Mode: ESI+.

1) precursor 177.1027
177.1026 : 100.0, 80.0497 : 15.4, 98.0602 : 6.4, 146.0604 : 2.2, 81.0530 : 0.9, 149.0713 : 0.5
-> [M+H]+ of C10H12N2O: cotinine, CN1C(=O)CCC1c1cccnc1. Likely class: Pyridines and derivatives. Elutes at 53 s.
Peak assignments: 80.0497 = C5H6N+ (*c1cccnc1); 98.0602 = C5H8NO+ (*C1CCC(=O)N1C); 146.0604 = C9H8NO+; 177.1026 = C10H13N2O+ precursor
Chance of each structure for C10H12N2O [M+H]+: cotinine, CN1C(=O)CCC1c1cccnc1: 0.95; other: 0.05

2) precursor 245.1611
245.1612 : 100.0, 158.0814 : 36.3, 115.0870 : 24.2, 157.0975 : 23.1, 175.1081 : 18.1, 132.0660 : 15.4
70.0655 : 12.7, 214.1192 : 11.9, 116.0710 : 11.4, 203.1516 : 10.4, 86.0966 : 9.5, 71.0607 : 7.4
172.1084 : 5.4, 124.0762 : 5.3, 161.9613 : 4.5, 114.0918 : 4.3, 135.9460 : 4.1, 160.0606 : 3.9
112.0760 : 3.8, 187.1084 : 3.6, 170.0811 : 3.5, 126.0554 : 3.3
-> Likely formula C10H20N4O3 ([M+H]+, ion C10H21N4O3+). Likely class: Carboxylic acids and derivatives. Elutes at 59 s.
Peak assignments: 70.0655 = C4H8N+; 71.0607 = C3H7N2+; 86.0966 = C5H12N+; 112.0760 = C6H10NO+; 114.0918 = C6H12NO+; 115.0870 = C5H11N2O+; 116.0710 = C5H10NO2+; 124.0762 = C7H10NO+; 126.0554 = C6H8NO2+; 132.0660 = C5H10NO3+; 157.0975 = C7H13N2O2+; 158.0814 = C7H12NO3+; 170.0811 = C8H12NO3+; 172.1084 = C7H14N3O2+; 175.1081 = C7H15N2O3+; 187.1084 = C8H15N2O3+; 203.1516 = C8H19N4O2+; 214.1192 = C9H16N3O3+; 245.1612 = C10H21N4O3+ precursor
Chance of each structure for C10H20N4O3 [M+H]+: CN=C(NC)NCCCC(NC(C)=O)C(=O)O (in silico): 0.23; other: 0.77

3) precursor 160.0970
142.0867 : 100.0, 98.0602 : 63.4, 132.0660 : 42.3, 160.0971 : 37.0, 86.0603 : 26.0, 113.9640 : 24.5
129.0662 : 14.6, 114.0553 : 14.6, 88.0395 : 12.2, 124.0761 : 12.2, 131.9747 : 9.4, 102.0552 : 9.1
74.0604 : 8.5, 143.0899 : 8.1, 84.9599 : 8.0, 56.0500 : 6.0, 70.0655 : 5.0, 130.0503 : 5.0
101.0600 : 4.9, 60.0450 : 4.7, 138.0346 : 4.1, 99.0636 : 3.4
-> Likely formula C7H13NO3 ([M+H]+, ion C7H14NO3+). Elutes at 62 s.
Peak assignments: 56.0500 = C3H6N+; 60.0450 = C2H6NO+; 70.0655 = C4H8N+; 74.0604 = C3H8NO+; 86.0603 = C4H8NO+; 88.0395 = C3H6NO2+; 98.0602 = C5H8NO+; 101.0600 = C5H9O2+; 102.0552 = C4H8NO2+; 114.0553 = C5H8NO2+; 124.0761 = C7H10NO+; 130.0503 = C5H8NO3+; 132.0660 = C5H10NO3+; 142.0867 = C7H12NO2+; 160.0971 = C7H14NO3+ precursor
Chance of each structure for C7H13NO3 [M+H]+: 1-(2,3-dihydroxypropyl)pyrrolidin-2-one, O=C1CCCN1CC(O)CO (in silico): 0.10; other: 0.90

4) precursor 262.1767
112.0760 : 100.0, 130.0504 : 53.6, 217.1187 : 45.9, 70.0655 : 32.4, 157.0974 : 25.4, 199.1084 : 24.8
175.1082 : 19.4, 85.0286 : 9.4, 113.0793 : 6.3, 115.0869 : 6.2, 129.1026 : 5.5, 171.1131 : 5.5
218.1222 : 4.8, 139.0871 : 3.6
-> The ion is C11H24N3O4+. Likely class: Carboxylic acids and derivatives. Elutes at 67 s.
Peak assignments: 70.0655 = C4H8N+; 85.0286 = C4H5O2+; 112.0760 = C6H10NO+; 115.0869 = C5H11N2O+; 129.1026 = C6H13N2O+; 130.0504 = C5H8NO3+; 157.0974 = C7H13N2O2+; 171.1131 = C8H15N2O2+; 175.1082 = C7H15N2O3+; 199.1084 = C9H15N2O3+; 217.1187 = C9H17N2O4+
Chance of each structure for C11H20N2O4 [M+NH4]+: CCCC(=O)NCCCC(NC(C)=O)C(=O)O: 0.14; CCCC(=O)NC(CCCNC(C)=O)C(=O)O (in silico): 0.07; other: 0.79

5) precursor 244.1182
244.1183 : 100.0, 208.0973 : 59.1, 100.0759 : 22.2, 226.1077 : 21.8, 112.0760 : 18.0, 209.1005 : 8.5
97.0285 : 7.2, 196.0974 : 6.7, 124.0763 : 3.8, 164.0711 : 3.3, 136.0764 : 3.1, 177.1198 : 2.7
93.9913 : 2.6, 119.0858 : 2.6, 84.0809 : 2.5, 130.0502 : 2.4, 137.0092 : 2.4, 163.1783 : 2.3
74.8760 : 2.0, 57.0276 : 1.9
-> The ion is C11H18NO5+. Likely class: Organooxygen compounds. Elutes at 88 s.
Peak assignments: 84.0809 = C5H10N+; 97.0285 = C5H5O2+; 100.0759 = C5H10NO+; 112.0760 = C6H10NO+; 119.0858 = C9H11+; 124.0763 = C7H10NO+; 130.0502 = C5H8NO3+; 136.0764 = C8H10NO+; 164.0711 = C9H10NO2+; 196.0974 = C10H14NO3+; 208.0973 = C11H14NO3+; 226.1077 = C11H16NO4+; 244.1183 = C11H18NO5+ precursor
Chance of each structure for C11H19NO6 [M+H-H2O]+: O=C1CCCCN1CC1(O)OC(CO)C(O)C1O (in silico): 0.09; O=C1CCCCN1CC1(O)OCC(O)C(O)C1O (in silico): 0.04; other: 0.87

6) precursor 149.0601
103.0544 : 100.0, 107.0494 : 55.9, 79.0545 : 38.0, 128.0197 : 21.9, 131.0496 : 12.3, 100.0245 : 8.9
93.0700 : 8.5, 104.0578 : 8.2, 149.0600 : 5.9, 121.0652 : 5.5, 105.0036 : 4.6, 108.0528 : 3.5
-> Likely formula C9H8O2 ([M+H]+, ion C9H9O2+). Elutes at 90 s.
Peak assignments: 79.0545 = C6H7+; 93.0700 = C7H9+; 103.0544 = C8H7+; 107.0494 = C7H7O+; 121.0652 = C8H9O+; 131.0496 = C9H7O+; 149.0600 = C9H9O2+ precursor

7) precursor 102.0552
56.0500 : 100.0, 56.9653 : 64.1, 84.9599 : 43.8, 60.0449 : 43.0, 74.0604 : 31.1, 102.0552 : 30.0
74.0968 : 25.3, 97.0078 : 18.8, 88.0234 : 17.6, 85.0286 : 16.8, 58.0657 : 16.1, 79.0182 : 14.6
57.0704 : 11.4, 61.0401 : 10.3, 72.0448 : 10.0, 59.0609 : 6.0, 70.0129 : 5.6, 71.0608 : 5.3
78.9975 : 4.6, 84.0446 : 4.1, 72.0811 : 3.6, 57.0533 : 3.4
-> The ion is C4H8NO2+. Possibly formed in the source. Elutes at 105 s.
Peak assignments: 56.0500 = C3H6N+; 58.0657 = C3H8N+; 60.0449 = C2H6NO+; 72.0448 = C3H6NO+; 74.0604 = C3H8NO+; 84.0446 = C4H6NO+; 85.0286 = C4H5O2+; 102.0552 = C4H8NO2+ precursor

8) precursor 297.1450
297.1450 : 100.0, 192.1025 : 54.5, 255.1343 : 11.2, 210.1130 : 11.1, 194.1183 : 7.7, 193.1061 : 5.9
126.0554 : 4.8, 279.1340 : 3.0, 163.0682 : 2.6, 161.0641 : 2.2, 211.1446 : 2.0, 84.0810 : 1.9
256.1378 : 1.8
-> Likely formula C14H20N2O5 ([M+H]+, ion C14H21N2O5+). Likely class: Carboxylic acids and derivatives. Elutes at 140 s.
Peak assignments: 126.0554 = C6H8NO2+; 192.1025 = C11H14NO2+; 194.1183 = C11H16NO2+; 210.1130 = C11H16NO3+; 255.1343 = C12H19N2O4+; 279.1340 = C14H19N2O4+; 297.1450 = C14H21N2O5+ precursor
Chance of each structure for C14H20N2O5 [M+H]+: CC(=O)NC(CCCCn1cc(O)c(=O)cc1C)C(=O)O (in silico): 0.10; CC(=O)NC(CCCCn1ccc(=O)c(O)c1C)C(=O)O (in silico): 0.05; CC(=O)NC(CCCCNCC(=O)c1ccco1)C(=O)O (in silico): 0.03; other: 0.82

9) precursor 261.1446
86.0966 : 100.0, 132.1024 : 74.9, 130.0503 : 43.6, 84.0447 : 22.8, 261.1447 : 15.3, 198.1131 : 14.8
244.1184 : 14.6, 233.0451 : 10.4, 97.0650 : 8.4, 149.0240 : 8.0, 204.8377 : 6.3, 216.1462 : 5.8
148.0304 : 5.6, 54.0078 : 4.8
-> Level 2: gamma-Glutamylleucine | C11H20N2O5 | [M+H]+ | CC(C)CC(NC(=O)CCC(N)C(=O)O)C(=O)O Isomers are not excluded. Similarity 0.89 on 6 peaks. Elutes at 157 s.
Peak assignments: 84.0447 = C4H6NO+; 86.0966 = C5H12N+; 130.0503 = C5H8NO3+; 132.1024 = C6H14NO2+; 198.1131 = C10H16NO3+; 244.1184 = C11H18NO5+; 261.1447 = C11H21N2O5+ precursor

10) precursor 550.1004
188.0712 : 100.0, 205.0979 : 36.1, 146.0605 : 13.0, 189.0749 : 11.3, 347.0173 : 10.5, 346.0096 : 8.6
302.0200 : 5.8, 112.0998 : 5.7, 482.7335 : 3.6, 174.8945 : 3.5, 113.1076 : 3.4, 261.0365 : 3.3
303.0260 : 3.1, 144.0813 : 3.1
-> Unknown. Elutes at 164 s.

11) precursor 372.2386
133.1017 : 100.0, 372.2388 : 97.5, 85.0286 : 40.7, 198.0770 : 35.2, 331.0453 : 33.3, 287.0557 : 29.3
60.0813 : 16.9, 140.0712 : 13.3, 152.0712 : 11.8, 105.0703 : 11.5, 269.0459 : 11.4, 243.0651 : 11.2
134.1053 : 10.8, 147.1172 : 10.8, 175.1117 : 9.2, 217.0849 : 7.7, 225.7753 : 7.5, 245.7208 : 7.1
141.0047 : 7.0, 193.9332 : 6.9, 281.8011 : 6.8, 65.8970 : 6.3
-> Fragments are those of a acylcarnitine. Mass fits CAR 12:2;O2, C19H33NO6, as [M+H]+. Elutes at 176 s.
Peak assignments: 60.0813 = C3H10N+; 85.0286 = C4H5O2+; 105.0703 = C8H9+; 133.1017 = C10H13+; 140.0712 = C7H10NO2+; 147.1172 = C11H15+; 152.0712 = C8H10NO2+; 175.1117 = C12H15O+; 198.0770 = C9H12NO4+; 372.2388 = C19H34NO6+ precursor

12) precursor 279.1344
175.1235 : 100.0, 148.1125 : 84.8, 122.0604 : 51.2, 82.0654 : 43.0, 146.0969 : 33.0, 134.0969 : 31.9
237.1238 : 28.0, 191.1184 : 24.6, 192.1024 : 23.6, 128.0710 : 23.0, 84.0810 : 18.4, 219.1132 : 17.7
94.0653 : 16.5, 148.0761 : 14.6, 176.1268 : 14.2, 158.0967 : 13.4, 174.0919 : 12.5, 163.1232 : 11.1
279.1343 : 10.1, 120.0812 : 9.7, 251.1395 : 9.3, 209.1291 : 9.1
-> Tentative composition C14H19N2O4+. Elutes at 202 s.
Peak assignments: 82.0654 = C5H8N+; 84.0810 = C5H10N+; 94.0653 = C6H8N+; 120.0812 = C8H10N+; 122.0604 = C7H8NO+; 128.0710 = C6H10NO2+; 134.0969 = C9H12N+; 146.0969 = C10H12N+; 148.0761 = C9H10NO+; 148.1125 = C10H14N+; 158.0967 = C11H12N+; 163.1232 = C10H15N2+; 174.0919 = C11H12NO+; 175.1235 = C11H15N2+; 191.1184 = C11H15N2O+; 192.1024 = C11H14NO2+; 209.1291 = C11H17N2O2+; 219.1132 = C12H15N2O2+; 237.1238 = C12H17N2O3+; 251.1395 = C13H19N2O3+; 279.1343 = C14H19N2O4+ precursor

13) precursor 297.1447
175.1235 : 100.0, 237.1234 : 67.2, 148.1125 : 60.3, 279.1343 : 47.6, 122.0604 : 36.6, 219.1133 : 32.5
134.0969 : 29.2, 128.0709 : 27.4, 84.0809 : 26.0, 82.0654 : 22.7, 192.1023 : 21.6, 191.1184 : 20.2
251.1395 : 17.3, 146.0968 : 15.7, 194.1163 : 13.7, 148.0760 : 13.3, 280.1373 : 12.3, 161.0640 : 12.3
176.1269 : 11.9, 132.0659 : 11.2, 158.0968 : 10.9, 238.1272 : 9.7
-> Likely formula C14H20N2O5 ([M+H]+, ion C14H21N2O5+). Elutes at 202 s.
Peak assignments: 82.0654 = C5H8N+; 84.0809 = C5H10N+; 122.0604 = C7H8NO+; 128.0709 = C6H10NO2+; 132.0659 = C5H10NO3+; 134.0969 = C9H12N+; 146.0968 = C10H12N+; 148.0760 = C9H10NO+; 148.1125 = C10H14N+; 158.0968 = C11H12N+; 175.1235 = C11H15N2+; 191.1184 = C11H15N2O+; 192.1023 = C11H14NO2+; 219.1133 = C12H15N2O2+; 237.1234 = C12H17N2O3+; 251.1395 = C13H19N2O3+; 279.1343 = C14H19N2O4+
Chance of each structure for C14H20N2O5 [M+H]+: CC(=O)NC(CCCCn1c(C=O)ccc1CO)C(=O)O (in silico): 0.07; CC(=O)OCc1ccc(C=O)n1CCCCC(N)C(=O)O (in silico): 0.03; other: 0.90

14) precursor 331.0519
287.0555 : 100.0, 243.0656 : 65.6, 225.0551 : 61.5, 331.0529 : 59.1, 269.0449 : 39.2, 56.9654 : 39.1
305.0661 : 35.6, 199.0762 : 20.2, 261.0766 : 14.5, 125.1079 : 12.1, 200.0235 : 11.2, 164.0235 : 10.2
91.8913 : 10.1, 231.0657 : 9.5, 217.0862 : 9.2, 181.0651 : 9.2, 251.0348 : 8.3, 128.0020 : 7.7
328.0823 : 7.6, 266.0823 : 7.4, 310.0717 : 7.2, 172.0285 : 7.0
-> No confident match or formula. Elutes at 204 s.

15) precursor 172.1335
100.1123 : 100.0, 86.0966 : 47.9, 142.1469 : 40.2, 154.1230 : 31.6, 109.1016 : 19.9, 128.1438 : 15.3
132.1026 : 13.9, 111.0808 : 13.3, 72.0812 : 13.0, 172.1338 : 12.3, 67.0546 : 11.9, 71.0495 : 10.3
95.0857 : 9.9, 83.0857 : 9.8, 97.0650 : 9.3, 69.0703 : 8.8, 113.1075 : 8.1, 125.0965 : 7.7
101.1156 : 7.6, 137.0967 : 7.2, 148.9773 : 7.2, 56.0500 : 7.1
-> The ion is C9H18NO2+. Elutes at 206 s.
Peak assignments: 56.0500 = C3H6N+; 67.0546 = C5H7+; 69.0703 = C5H9+; 71.0495 = C4H7O+; 72.0812 = C4H10N+; 83.0857 = C6H11+; 86.0966 = C5H12N+; 95.0857 = C7H11+; 97.0650 = C6H9O+; 100.1123 = C6H14N+; 109.1016 = C8H13+; 111.0808 = C7H11O+; 125.0965 = C8H13O+; 128.1438 = C8H18N+; 132.1026 = C6H14NO2+; 137.0967 = C9H13O+; 154.1230 = C9H16NO+; 172.1338 = C9H18NO2+ precursor

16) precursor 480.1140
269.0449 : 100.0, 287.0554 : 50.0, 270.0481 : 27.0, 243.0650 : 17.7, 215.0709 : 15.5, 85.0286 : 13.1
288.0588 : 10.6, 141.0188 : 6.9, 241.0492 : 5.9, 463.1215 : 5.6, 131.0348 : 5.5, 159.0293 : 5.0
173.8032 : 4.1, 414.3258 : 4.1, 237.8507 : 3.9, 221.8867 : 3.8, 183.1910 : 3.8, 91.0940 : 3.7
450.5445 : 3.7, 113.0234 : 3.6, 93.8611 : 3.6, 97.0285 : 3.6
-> Likely formula C21H18O12 ([M+NH4]+, ion C21H22NO12+). Elutes at 212 s.
Peak assignments: 85.0286 = C4H5O2+; 131.0348 = C5H7O4+; 141.0188 = C6H5O4+; 159.0293 = C6H7O5+; 215.0709 = C13H11O3+; 241.0492 = C14H9O4+; 243.0650 = C14H11O4+; 269.0449 = C15H9O5+; 287.0554 = C15H11O6+

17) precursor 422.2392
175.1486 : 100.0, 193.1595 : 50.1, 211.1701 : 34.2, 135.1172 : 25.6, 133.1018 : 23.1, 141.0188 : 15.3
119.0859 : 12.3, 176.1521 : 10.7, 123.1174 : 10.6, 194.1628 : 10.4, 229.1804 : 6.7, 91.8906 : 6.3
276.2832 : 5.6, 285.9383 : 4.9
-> Likely formula C19H32O9 ([M+NH4]+, ion C19H36NO9+). Elutes at 220 s.
Peak assignments: 119.0859 = C9H11+; 123.1174 = C9H15+; 133.1018 = C10H13+; 135.1172 = C10H15+; 141.0188 = C6H5O4+; 175.1486 = C13H19+; 193.1595 = C13H21O+; 211.1701 = C13H23O2+; 229.1804 = C13H25O3+

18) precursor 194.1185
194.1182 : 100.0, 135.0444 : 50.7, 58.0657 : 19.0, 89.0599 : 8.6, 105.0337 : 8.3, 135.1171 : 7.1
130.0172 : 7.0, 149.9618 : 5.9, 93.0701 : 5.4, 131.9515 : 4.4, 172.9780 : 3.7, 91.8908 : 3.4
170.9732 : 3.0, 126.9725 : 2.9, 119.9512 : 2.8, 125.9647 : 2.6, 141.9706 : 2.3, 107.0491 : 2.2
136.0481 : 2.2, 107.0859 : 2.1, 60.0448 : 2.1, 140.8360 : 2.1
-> The ion is C11H16NO2+. Elutes at 223 s.
Peak assignments: 58.0657 = C3H8N+; 60.0448 = C2H6NO+; 93.0701 = C7H9+; 105.0337 = C7H5O+; 107.0491 = C7H7O+; 107.0859 = C8H11+; 135.0444 = C8H7O2+; 135.1171 = C10H15+; 194.1182 = C11H16NO2+ precursor
Chance of each structure: (3-carboxyphenyl)methyl-trimethylazanium, C[N+](C)(C)Cc1cccc(C(=O)O)c1 as [M]+: 0.22; (4-carboxyphenyl)methyl-trimethylazanium, C[N+](C)(C)Cc1ccc(C(=O)O)cc1 as [M]+: 0.17; 1,3-Benzodioxolylbutanamine, CCC(N)Cc1ccc2c(c1)OCO2 as [M+H]+: 0.11; C[N+](C)(C)CC(=O)c1ccc(O)cc1 as [M]+ (in silico): 0.03; other: 0.47

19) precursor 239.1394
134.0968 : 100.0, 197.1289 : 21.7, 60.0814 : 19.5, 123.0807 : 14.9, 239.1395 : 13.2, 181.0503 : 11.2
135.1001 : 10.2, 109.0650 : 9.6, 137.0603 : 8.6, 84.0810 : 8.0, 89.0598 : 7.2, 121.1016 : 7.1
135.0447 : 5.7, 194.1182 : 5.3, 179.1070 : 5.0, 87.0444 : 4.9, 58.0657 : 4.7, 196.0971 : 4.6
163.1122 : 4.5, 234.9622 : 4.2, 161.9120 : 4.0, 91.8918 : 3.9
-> The ion is C12H19N2O3+. Another ion of the same compound would help confirm this. Elutes at 226 s.
Peak assignments: 58.0657 = C3H8N+; 60.0814 = C3H10N+; 84.0810 = C5H10N+; 87.0444 = C4H7O2+; 109.0650 = C7H9O+; 121.1016 = C9H13+; 123.0807 = C8H11O+; 134.0968 = C9H12N+; 135.0447 = C8H7O2+; 137.0603 = C8H9O2+; 163.1122 = C11H15O+; 179.1070 = C11H15O2+; 194.1182 = C11H16NO2+; 196.0971 = C10H14NO3+; 197.1289 = C10H17N2O2+; 239.1395 = C12H19N2O3+ precursor

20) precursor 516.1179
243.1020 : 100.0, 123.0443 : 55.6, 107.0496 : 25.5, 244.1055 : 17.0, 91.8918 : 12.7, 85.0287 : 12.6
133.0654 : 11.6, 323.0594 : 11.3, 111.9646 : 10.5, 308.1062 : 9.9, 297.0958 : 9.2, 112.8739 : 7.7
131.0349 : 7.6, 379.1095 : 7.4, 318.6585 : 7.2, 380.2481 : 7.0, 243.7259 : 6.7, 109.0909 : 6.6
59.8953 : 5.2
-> Likely formula C21H22O12S ([M+NH4]+, ion C21H26NO12S+). Elutes at 231 s.
Peak assignments: 85.0287 = C4H5O2+; 107.0496 = C7H7O+; 123.0443 = C7H7O2+; 131.0349 = C5H7O4+; 133.0654 = C9H9O+; 243.1020 = C15H15O3+; 297.0958 = C18H17O2S+; 323.0594 = C15H15O6S+

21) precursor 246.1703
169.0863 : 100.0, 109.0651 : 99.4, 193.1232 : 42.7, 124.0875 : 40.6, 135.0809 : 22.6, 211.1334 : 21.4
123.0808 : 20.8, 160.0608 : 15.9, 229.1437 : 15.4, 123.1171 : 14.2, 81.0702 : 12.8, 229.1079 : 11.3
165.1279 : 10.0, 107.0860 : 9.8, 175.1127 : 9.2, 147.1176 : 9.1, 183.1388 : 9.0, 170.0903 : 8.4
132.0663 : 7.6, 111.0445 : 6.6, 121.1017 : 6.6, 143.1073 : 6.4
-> The ion is C12H24NO4+. Elutes at 243 s.
Peak assignments: 81.0702 = C6H9+; 107.0860 = C8H11+; 109.0651 = C7H9O+; 111.0445 = C6H7O2+; 121.1017 = C9H13+; 123.0808 = C8H11O+; 123.1171 = C9H15+; 135.0809 = C9H11O+; 143.1073 = C8H15O2+; 147.1176 = C11H15+; 160.0608 = C6H10NO4+; 165.1279 = C11H17O+; 169.0863 = C9H13O3+; 175.1127 = C12H15O+; 183.1388 = C11H19O2+; 193.1232 = C12H17O2+; 211.1334 = C12H19O3+; 229.1437 = C12H21O4+

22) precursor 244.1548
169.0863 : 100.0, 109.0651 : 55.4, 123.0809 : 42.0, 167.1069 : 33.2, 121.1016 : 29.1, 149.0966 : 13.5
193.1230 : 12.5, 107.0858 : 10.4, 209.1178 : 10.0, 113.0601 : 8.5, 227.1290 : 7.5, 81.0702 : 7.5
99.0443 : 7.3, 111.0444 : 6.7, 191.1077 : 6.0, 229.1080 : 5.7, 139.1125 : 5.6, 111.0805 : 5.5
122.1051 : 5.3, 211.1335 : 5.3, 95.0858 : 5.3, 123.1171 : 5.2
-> The ion is C12H22NO4+. Elutes at 245 s.
Peak assignments: 81.0702 = C6H9+; 95.0858 = C7H11+; 99.0443 = C5H7O2+; 107.0858 = C8H11+; 109.0651 = C7H9O+; 111.0444 = C6H7O2+; 111.0805 = C7H11O+; 113.0601 = C6H9O2+; 121.1016 = C9H13+; 123.0809 = C8H11O+; 123.1171 = C9H15+; 139.1125 = C9H15O+; 149.0966 = C10H13O+; 167.1069 = C10H15O2+; 169.0863 = C9H13O3+; 191.1077 = C12H15O2+; 209.1178 = C12H17O3+; 227.1290 = C12H19O4+

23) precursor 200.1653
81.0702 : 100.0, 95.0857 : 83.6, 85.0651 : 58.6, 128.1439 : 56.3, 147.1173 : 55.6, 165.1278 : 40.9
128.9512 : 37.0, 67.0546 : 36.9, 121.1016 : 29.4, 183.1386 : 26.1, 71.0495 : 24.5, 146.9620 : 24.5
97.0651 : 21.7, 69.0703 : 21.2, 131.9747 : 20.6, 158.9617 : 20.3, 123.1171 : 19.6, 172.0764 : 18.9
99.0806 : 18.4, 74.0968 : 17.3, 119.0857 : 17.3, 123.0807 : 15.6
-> The ion is C11H22NO2+. Elutes at 265 s.
Peak assignments: 67.0546 = C5H7+; 69.0703 = C5H9+; 71.0495 = C4H7O+; 81.0702 = C6H9+; 85.0651 = C5H9O+; 95.0857 = C7H11+; 97.0651 = C6H9O+; 99.0806 = C6H11O+; 119.0857 = C9H11+; 121.1016 = C9H13+; 123.0807 = C8H11O+; 123.1171 = C9H15+; 147.1173 = C11H15+; 165.1278 = C11H17O+; 183.1386 = C11H19O2+

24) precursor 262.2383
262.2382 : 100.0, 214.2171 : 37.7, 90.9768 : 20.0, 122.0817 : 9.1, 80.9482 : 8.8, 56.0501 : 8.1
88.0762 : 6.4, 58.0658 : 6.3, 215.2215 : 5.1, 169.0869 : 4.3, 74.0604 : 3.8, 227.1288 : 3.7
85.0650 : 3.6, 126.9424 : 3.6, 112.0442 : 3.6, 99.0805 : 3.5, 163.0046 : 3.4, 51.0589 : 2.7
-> The ion is C14H32NO3+. Elutes at 272 s.
Peak assignments: 56.0501 = C3H6N+; 58.0658 = C3H8N+; 74.0604 = C3H8NO+; 85.0650 = C5H9O+; 88.0762 = C4H10NO+; 99.0805 = C6H11O+; 122.0817 = C4H12NO3+; 214.2171 = C13H28NO+; 262.2382 = C14H32NO3+ precursor
Chance of each structure for C14H32NO3 [M]+: CCCCCCCCCC[N+](O)(CCO)CCO (in silico): 0.15; other: 0.85

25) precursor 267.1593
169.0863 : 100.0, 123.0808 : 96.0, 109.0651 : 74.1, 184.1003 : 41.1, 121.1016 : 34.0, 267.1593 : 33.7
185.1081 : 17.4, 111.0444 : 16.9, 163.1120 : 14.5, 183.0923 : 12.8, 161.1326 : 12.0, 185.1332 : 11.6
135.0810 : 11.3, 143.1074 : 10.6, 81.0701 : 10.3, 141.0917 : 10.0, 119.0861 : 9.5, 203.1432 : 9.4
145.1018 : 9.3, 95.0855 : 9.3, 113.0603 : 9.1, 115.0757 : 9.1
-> The ion is C15H23O4+. Elutes at 284 s.
Peak assignments: 81.0701 = C6H9+; 95.0855 = C7H11+; 109.0651 = C7H9O+; 111.0444 = C6H7O2+; 113.0603 = C6H9O2+; 115.0757 = C6H11O2+; 119.0861 = C9H11+; 121.1016 = C9H13+; 123.0808 = C8H11O+; 135.0810 = C9H11O+; 141.0917 = C8H13O2+; 143.1074 = C8H15O2+; 145.1018 = C11H13+; 161.1326 = C12H17+; 163.1120 = C11H15O+; 169.0863 = C9H13O3+; 185.1332 = C14H17+; 203.1432 = C14H19O+; 267.1593 = C15H23O4+ precursor

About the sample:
Source: Rattus norvegicus
Instrument: Q Exactive
Sample: sex: male
Title: Nicotine Feeding Response Metabolomics
Keywords: nicotine, untargetted metabolomics
MassIVE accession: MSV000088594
